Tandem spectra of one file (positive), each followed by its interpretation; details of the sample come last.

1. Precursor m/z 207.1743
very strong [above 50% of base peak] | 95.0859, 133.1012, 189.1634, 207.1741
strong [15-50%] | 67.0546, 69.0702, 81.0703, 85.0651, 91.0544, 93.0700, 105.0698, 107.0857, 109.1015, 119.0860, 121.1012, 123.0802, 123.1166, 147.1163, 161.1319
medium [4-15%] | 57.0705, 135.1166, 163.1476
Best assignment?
Ion formula C14H23O+; adduct and structure open. RT 697 s.
Peaks:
57.0705 C4H9+
67.0546 C5H7+
69.0702 C5H9+
81.0703 C6H9+
85.0651 C5H9O+
91.0544 C7H7+
93.0700 C7H9+
95.0859 C7H11+
105.0698 C8H9+
107.0857 C8H11+
109.1015 C8H13+
119.0860 C9H11+
121.1012 C9H13+
123.0802 C8H11O+
123.1166 C9H15+
133.1012 C10H13+
135.1166 C10H15+
147.1163 C11H15+
161.1319 C12H17+
163.1476 C12H19+
189.1634 C14H21+
207.1741 C14H23O+ precursor

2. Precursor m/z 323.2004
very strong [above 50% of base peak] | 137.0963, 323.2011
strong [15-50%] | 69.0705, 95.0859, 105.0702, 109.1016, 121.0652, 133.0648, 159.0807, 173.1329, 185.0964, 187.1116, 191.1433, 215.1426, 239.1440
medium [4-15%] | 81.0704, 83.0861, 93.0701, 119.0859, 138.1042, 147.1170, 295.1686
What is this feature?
Ion formula C22H27O2+; adduct and structure open. RT 692 s.
Peaks:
69.0705 C5H9+
81.0704 C6H9+
83.0861 C6H11+
93.0701 C7H9+
95.0859 C7H11+
105.0702 C8H9+
109.1016 C8H13+
119.0859 C9H11+
121.0652 C8H9O+
133.0648 C9H9O+
137.0963 C9H13O+
147.1170 C11H15+
159.0807 C11H11O+
173.1329 C13H17+
185.0964 C13H13O+
187.1116 C13H15O+
191.1433 C13H19O+
215.1426 C15H19O+
239.1440 C17H19O+
323.2011 C22H27O2+ precursor

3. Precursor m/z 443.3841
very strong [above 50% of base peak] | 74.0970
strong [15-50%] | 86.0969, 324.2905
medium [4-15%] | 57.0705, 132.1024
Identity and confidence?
Best ion formula, uncertain: C25H51N2O4+. RT 688 s.
Peaks:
57.0705 C4H9+
74.0970 C4H12N+
86.0969 C5H12N+
132.1024 C6H14NO2+
324.2905 C20H38NO2+

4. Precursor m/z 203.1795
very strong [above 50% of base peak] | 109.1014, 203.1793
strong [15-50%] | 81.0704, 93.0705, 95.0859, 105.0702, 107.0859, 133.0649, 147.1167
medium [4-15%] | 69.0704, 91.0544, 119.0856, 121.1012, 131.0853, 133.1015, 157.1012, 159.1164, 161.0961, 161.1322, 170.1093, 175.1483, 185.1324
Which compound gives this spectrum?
Ion formula C15H23+; adduct and structure open. RT 693 s.
Peaks:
69.0704 C5H9+
81.0704 C6H9+
91.0544 C7H7+
93.0705 C7H9+
95.0859 C7H11+
105.0702 C8H9+
107.0859 C8H11+
109.1014 C8H13+
119.0856 C9H11+
121.1012 C9H13+
131.0853 C10H11+
133.1015 C10H13+
147.1167 C11H15+
159.1164 C12H15+
161.1322 C12H17+
175.1483 C13H19+
203.1793 C15H23+ precursor

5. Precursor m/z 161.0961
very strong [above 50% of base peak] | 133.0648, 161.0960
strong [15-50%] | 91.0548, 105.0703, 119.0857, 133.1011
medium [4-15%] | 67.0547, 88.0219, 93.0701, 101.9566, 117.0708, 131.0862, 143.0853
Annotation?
Ion formula C11H13O+; adduct and structure open. RT 688 s.
Peaks:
67.0547 C5H7+
91.0548 C7H7+
93.0701 C7H9+
105.0703 C8H9+
117.0708 C9H9+
119.0857 C9H11+
131.0862 C10H11+
133.0648 C9H9O+
133.1011 C10H13+
143.0853 C11H11+
161.0960 C11H13O+ precursor

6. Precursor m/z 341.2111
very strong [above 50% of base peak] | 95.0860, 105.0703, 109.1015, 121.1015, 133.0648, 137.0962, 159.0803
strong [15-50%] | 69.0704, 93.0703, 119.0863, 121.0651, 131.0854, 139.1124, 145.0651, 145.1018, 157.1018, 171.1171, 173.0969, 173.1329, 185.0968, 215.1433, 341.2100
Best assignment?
Ion formula C22H29O3+; adduct and structure open. RT 691 s.
Peaks:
69.0704 C5H9+
93.0703 C7H9+
95.0860 C7H11+
105.0703 C8H9+
109.1015 C8H13+
119.0863 C9H11+
121.0651 C8H9O+
121.1015 C9H13+
131.0854 C10H11+
133.0648 C9H9O+
137.0962 C9H13O+
139.1124 C9H15O+
145.0651 C10H9O+
145.1018 C11H13+
157.1018 C12H13+
159.0803 C11H11O+
171.1171 C13H15+
173.0969 C12H13O+
173.1329 C13H17+
185.0968 C13H13O+
215.1433 C15H19O+
341.2100 C22H29O3+ precursor

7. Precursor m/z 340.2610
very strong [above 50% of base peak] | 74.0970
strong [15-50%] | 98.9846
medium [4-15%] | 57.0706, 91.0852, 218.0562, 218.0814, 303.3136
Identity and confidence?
Unassigned. RT 691 s.

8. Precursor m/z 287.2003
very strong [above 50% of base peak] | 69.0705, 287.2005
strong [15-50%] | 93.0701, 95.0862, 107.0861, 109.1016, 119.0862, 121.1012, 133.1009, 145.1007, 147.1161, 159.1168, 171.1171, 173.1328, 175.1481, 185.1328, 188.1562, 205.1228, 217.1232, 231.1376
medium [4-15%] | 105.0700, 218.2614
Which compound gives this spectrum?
Ion formula C19H27O2+; adduct and structure open. RT 690 s.
Peaks:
69.0705 C5H9+
93.0701 C7H9+
95.0862 C7H11+
105.0700 C8H9+
107.0861 C8H11+
109.1016 C8H13+
119.0862 C9H11+
121.1012 C9H13+
133.1009 C10H13+
145.1007 C11H13+
159.1168 C12H15+
171.1171 C13H15+
173.1328 C13H17+
175.1481 C13H19+
185.1328 C14H17+
188.1562 C14H20+•
205.1228 C13H17O2+
217.1232 C14H17O2+
231.1376 C15H19O2+
287.2005 C19H27O2+ precursor

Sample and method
Source: Calothrix sp. PCC 6303
Acquired on: Q Exactive HF
Study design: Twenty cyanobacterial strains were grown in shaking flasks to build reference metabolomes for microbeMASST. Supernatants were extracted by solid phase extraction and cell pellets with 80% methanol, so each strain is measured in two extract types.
Sample metadata: material: culture supernatant; extract: solid phase extraction; setting: shaking flask culture
Study: Non-targeted metabolomics with extracts of 20 cyanobacterial strains - contribution to microbeMASST
MassIVE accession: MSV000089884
